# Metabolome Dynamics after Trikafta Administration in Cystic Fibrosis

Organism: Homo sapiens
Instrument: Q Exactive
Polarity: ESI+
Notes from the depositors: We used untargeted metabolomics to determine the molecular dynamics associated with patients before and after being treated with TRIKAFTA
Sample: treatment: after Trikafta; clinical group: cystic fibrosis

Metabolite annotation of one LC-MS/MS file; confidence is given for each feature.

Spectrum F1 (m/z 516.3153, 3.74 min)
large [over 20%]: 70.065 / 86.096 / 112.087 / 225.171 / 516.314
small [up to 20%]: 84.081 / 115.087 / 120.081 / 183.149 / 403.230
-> Likely formula C22H41N7O7 ([M+H]+, ion C22H42N7O7+).
Peak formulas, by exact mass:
516.314 C22H42N7O7+ (precursor)
403.230 C16H31N6O6+ (C6H11NO lost)
225.171 C11H21N4O+
183.149 C10H19N2O+
120.081 C8H10N+
115.087 C5H11N2O+
112.087 C5H10N3+
86.096 C5H12N+
84.081 C5H10N+
70.065 C4H8N+

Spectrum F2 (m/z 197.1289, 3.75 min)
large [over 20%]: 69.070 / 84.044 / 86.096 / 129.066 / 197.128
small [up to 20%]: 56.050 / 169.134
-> Composition C10H17N2O2+; not identified further.
Possible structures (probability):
0.06 N-(2-hydroxy-3-methylbutyl)-5-oxopyrrolidine-2-carboxamide, CC(C)C(O)CNC(=O)C1CCC(=O)N1 as [M+H-H2O]+
0.06 Fasoracetam, O=C1CCC(C(=O)N2CCCCC2)N1 as [M+H]+
0.03 N-(3-hydroxypentyl)-5-oxopyrrolidine-2-carboxamide, CCC(O)CCNC(=O)C1CCC(=O)N1 as [M+H-H2O]+
0.85 something else
Peak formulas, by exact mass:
197.128 C10H17N2O2+ (precursor)
169.134 C9H17N2O+ (CO lost)
129.066 C5H9N2O2+ (C5H8 lost)
86.096 C5H12N+ (C5H5NO2 lost)
84.044 C4H6NO+ (C6H11NO lost)
69.070 C5H9+ (C5H8N2O2 lost)

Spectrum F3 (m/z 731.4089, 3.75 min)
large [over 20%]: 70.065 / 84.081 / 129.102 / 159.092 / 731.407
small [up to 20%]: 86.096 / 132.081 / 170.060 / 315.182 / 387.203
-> Likely formula C35H54N8O9 ([M+H]+, ion C35H55N8O9+). Likely class: Polypeptides.
Peak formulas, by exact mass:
731.407 C35H55N8O9+ (precursor)
315.182 C17H23N4O2+
170.060 C11H8NO+
159.092 C10H11N2+
132.081 C9H10N+
129.102 C6H13N2O+
86.096 C5H12N+
84.081 C5H10N+
70.065 C4H8N+
